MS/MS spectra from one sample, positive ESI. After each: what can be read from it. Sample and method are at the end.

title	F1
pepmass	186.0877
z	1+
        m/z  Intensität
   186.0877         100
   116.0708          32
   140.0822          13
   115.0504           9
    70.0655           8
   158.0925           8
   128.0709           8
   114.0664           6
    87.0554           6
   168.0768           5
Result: Ion formula probably C7H12N3O3+. Retention 19 s.
Peaks: 70.0655 C4H8N+; 87.0554 C3H7N2O+ (C4H5NO2 lost); 114.0664 C4H8N3O+ (C3H4O2 lost); 115.0504 C4H7N2O2+ (C3H5NO lost); 116.0708 C5H10NO2+ (C2H2N2O lost); 128.0709 C6H10NO2+ (CH2N2O lost); 140.0822 C6H10N3O+ (CH2O2 lost); 158.0925 C6H12N3O2+ (CO lost); 168.0768 C7H10N3O2+ (H2O lost); 186.0877 C7H12N3O3+ precursor

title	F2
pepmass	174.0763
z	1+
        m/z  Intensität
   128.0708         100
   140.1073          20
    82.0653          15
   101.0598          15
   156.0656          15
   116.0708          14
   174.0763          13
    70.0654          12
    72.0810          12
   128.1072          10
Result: C7H12NO4+; most likely C7H11NO4 as [M+H]+. No structure assigned. Retention 19 s.
Peaks: 70.0654 C4H8N+; 72.0810 C4H10N+; 82.0653 C5H8N+ (C2H4O4 lost); 101.0598 C5H9O2+ (C2H3NO2 lost); 116.0708 C5H10NO2+ (C2H2O2 lost); 128.0708 C6H10NO2+ (CH2O2 lost); 156.0656 C7H10NO3+ (H2O lost); 174.0763 C7H12NO4+ precursor
Chance of each structure for C7H11NO4 [M+H]+: 2,6-Piperidinedicarboxylic acid, O=C(O)C1CCCC(C(=O)O)N1, p=0.13; other, p=0.87

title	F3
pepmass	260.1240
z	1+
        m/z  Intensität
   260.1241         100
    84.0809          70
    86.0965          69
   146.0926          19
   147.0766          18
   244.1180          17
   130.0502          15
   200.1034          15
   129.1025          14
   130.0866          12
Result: C10H18N3O5+; most likely C10H17N3O5 as [M+H]+. No structure assigned. Retention 21 s.
Peaks: 84.0809 C5H10N+; 86.0965 C5H12N+; 129.1025 C6H13N2O+; 130.0502 C5H8NO3+; 130.0866 C6H12NO2+; 146.0926 C5H12N3O2+; 147.0766 C5H11N2O3+; 200.1034 C8H14N3O3+ (C2H4O2 lost); 260.1241 C10H18N3O5+ precursor

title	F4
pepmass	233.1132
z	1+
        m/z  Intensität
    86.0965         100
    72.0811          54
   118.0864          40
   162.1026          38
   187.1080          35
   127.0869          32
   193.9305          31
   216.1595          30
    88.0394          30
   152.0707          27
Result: C9H17N2O5+; most likely C9H16N2O5 as [M+H]+. No structure assigned. Likely class: Carboxylic acids and derivatives. Retention 23 s.
Peaks: 72.0811 C4H10N+; 86.0965 C5H12N+; 88.0394 C3H6NO2+; 118.0864 C5H12NO2+; 127.0869 C6H11N2O+; 152.0707 C8H10NO2+ (CH7NO3 lost); 187.1080 C8H15N2O3+ (CH2O2 lost)
Chance of each structure for C9H16N2O5 [M+H]+: Aspartyl-Valine, CC(C)C(NC(=O)C(N)CC(=O)O)C(=O)O, p=0.18; other, p=0.82

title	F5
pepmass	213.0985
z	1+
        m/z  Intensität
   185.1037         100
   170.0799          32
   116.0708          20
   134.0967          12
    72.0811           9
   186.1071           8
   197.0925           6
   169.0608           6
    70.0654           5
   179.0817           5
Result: C8H13N4O3+; most likely C8H12N4O3 as [M+H]+. No structure assigned. Retention 38 s.
Peaks: 70.0654 C4H8N+; 72.0811 C4H10N+; 116.0708 C5H10NO2+ (C3H3N3O lost); 169.0608 C7H9N2O3+ (CH4N2 lost); 170.0799 C6H10N4O2+•; 185.1037 C7H13N4O2+ (CO lost)
Chance of each structure for C8H12N4O3 [M+H]+: CN(C=O)c1c(N)n(C)c(=O)n(C)c1=O, p=0.48; other, p=0.52

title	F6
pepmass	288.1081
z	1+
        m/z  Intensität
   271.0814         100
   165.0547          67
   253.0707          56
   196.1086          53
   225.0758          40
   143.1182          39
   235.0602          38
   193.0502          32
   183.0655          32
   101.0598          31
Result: The ion is C12H18NO7+. Retention 57 s.
Peaks: 101.0598 C5H9O2+; 165.0547 C9H9O3+; 183.0655 C9H11O4+; 193.0502 C10H9O4+ (C2H9NO3 lost); 225.0758 C11H13O5+ (CH5NO2 lost); 235.0602 C12H11O5+ (2 H2O + NH3 lost); 253.0707 C12H13O6+ (H2O + NH3 lost); 271.0814 C12H15O7+ (NH3 lost)

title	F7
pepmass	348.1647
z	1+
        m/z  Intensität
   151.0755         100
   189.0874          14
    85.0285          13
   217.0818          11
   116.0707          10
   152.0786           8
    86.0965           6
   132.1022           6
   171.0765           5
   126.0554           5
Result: C15H26NO8+; most likely C15H22O8 as [M+NH4]+. No structure assigned. Retention 62 s.
Peaks: 85.0285 C4H5O2+; 151.0755 C9H11O2+

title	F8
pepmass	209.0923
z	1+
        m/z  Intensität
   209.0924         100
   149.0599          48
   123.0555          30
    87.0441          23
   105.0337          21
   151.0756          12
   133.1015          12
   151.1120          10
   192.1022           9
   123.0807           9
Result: The ion is C10H13N2O3+. Retention 64 s.
Peaks: 87.0441 C4H7O2+; 105.0337 C7H5O+; 123.0555 C6H7N2O+ (C4H6O2 lost); 123.0807 C8H11O+ (C2H2N2O2 lost); 149.0599 C9H9O2+ (CH4N2O lost); 151.0756 C9H11O2+ (CH2N2O lost); 209.0924 C10H13N2O3+ precursor

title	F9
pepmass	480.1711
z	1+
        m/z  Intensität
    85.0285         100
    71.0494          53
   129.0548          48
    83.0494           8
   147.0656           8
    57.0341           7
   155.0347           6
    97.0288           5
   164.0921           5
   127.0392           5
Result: C19H30NO13+; most likely C19H26O13 as [M+NH4]+. No structure assigned. Retention 70 s.
Peaks: 57.0341 C3H5O+; 71.0494 C4H7O+; 83.0494 C5H7O+; 85.0285 C4H5O2+; 97.0288 C5H5O2+; 127.0392 C6H7O3+; 129.0548 C6H9O3+; 147.0656 C6H11O4+; 155.0347 C7H7O4+; 164.0921 C6H14NO4+

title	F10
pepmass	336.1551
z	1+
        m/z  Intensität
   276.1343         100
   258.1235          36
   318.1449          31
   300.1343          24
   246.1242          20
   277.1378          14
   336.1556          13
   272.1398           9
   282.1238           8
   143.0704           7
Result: C16H22N3O5+; most likely C16H21N3O5 as [M+H]+. No structure assigned. Retention 84 s.
Peaks: 143.0704 C7H11O3+; 246.1242 C13H16N3O2+ (C3H6O3 lost); 258.1235 C14H16N3O2+ (C2H6O3 lost); 272.1398 C15H18N3O2+ (CH2O2 + H2O lost); 276.1343 C14H18N3O3+ (C2H4O2 lost); 282.1238 C16H16N3O2+ (3 H2O lost); 300.1343 C16H18N3O3+ (2 H2O lost); 318.1449 C16H20N3O4+ (H2O lost); 336.1556 C16H22N3O5+ precursor

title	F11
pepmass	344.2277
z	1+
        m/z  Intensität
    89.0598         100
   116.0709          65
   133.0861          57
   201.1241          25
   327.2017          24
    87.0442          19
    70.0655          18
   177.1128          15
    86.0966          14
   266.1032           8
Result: The ion is C14H34NO8+. Likely class: Organooxygen compounds. Retention 95 s.
Peaks: 87.0442 C4H7O2+; 89.0598 C4H9O2+; 133.0861 C6H13O3+; 177.1128 C8H17O4+; 327.2017 C14H31O8+ (NH3 lost)

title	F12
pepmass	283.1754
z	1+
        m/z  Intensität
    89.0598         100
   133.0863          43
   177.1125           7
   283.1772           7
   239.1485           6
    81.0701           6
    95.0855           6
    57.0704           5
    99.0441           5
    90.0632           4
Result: The ion is C12H27O7+. Likely class: Organooxygen compounds. Retention 109 s.
Peaks: 57.0704 C4H9+; 81.0701 C6H9+; 89.0598 C4H9O2+; 95.0855 C7H11+; 99.0441 C5H7O2+; 133.0863 C6H13O3+; 177.1125 C8H17O4+; 239.1485 C10H23O6+ (C2H4O lost); 283.1772 C12H27O7+ precursor

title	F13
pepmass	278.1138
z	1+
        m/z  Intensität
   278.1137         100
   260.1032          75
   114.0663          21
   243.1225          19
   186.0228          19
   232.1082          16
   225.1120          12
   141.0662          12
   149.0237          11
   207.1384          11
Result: Ion formula probably C13H16N3O4+. Retention 114 s.
Peaks: 114.0663 C4H8N3O+; 141.0662 C6H9N2O2+; 149.0237 C8H5O3+; 225.1120 C10H15N3O3+•; 232.1082 C12H14N3O2+ (CH2O2 lost); 260.1032 C13H14N3O3+ (H2O lost); 278.1137 C13H16N3O4+ precursor

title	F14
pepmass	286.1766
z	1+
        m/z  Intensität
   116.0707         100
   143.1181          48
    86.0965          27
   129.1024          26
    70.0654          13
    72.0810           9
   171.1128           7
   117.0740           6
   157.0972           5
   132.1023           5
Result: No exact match. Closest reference: Leucylproline, CC(C)CC(N)C(=O)N1CCCC1C(=O)O ([M+H]+ 229.1547), shifted by +57.0215 (+C2H3NO). Formula C13H23N3O4, [M+H]+. The link is tentative. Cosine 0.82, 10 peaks. Retention 120 s.
Peaks: 70.0654 C4H8N+; 72.0810 C4H10N+; 86.0965 C5H12N+; 116.0707 C5H10NO2+; 129.1024 C6H13N2O+; 132.1023 C6H14NO2+; 143.1181 C7H15N2O+

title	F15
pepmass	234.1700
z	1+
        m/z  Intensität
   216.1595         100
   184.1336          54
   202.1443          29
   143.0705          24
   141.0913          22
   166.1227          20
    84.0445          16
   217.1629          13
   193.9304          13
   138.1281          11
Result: C11H24NO4+; most likely C11H23NO4 as [M+H]+. No structure assigned. Retention 131 s.
Peaks: 84.0445 C4H6NO+; 138.1281 C9H16N+ (C2H8O4 lost); 141.0913 C8H13O2+ (C3H11NO2 lost); 166.1227 C10H16NO+ (CH8O3 lost); 184.1336 C10H18NO2+ (CH6O2 lost); 202.1443 C10H20NO3+ (CH4O lost); 216.1595 C11H22NO3+ (H2O lost)

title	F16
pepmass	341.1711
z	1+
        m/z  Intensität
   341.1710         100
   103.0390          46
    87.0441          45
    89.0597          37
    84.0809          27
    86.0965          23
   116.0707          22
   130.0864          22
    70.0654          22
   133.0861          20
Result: C16H25N2O6+; most likely C16H24N2O6 as [M+H]+. No structure assigned. Retention 136 s.
Peaks: 70.0654 C4H8N+; 84.0809 C5H10N+; 86.0965 C5H12N+; 87.0441 C4H7O2+; 89.0597 C4H9O2+; 103.0390 C4H7O3+; 116.0707 C5H10NO2+; 130.0864 C6H12NO2+; 133.0861 C6H13O3+; 341.1710 C16H25N2O6+ precursor

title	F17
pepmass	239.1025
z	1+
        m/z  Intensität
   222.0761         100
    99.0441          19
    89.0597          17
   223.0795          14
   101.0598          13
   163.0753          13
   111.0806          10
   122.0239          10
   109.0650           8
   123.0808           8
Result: The ion is C11H15N2O4+. Retention 142 s.
Peaks: 89.0597 C4H9O2+; 99.0441 C5H7O2+; 101.0598 C5H9O2+; 109.0650 C7H9O+; 111.0806 C7H11O+; 122.0239 C6H4NO2+; 123.0808 C8H11O+; 163.0753 C10H11O2+ (CH4N2O2 lost); 222.0761 C11H12NO4+ (NH3 lost)

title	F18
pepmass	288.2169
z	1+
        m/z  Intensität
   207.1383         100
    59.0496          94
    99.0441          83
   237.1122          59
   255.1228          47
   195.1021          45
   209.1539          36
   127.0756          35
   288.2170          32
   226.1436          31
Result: The ion is C15H30NO4+. Retention 157 s.
Peaks: 59.0496 C3H7O+; 99.0441 C5H7O2+; 127.0756 C7H11O2+; 207.1383 C13H19O2+ (C2H11NO2 lost); 209.1539 C13H21O2+ (C2H9NO2 lost); 226.1436 C12H20NO3+ (C3H10O lost); 288.2170 C15H30NO4+ precursor

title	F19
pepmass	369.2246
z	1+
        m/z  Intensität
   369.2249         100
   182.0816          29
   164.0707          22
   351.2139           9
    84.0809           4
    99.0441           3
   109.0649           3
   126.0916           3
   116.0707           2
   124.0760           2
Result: Ion C16H29N6O4+; neutral C16H28N6O4, RDBE 6; structure open. Retention 162 s.
Peaks: 84.0809 C5H10N+; 99.0441 C5H7O2+; 109.0649 C7H9O+; 116.0707 C5H10NO2+; 124.0760 C7H10NO+; 126.0916 C7H12NO+; 164.0707 C9H10NO2+; 182.0816 C9H12NO3+; 351.2139 C16H27N6O3+ (H2O lost); 369.2249 C16H29N6O4+ precursor

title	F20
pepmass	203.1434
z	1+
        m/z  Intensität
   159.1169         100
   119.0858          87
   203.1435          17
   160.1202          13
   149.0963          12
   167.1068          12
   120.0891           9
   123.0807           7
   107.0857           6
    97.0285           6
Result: The ion is C14H19O+. Retention 170 s.
Peaks: 107.0857 C8H11+ (C6H8O lost); 119.0858 C9H11+ (C5H8O lost); 123.0807 C8H11O+ (C6H8 lost); 149.0963 C10H13O+ (C4H6 lost); 159.1169 C12H15+ (C2H4O lost); 203.1435 C14H19O+ precursor

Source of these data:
Source: Homo sapiens
Mass spectrometer: Q Exactive
Study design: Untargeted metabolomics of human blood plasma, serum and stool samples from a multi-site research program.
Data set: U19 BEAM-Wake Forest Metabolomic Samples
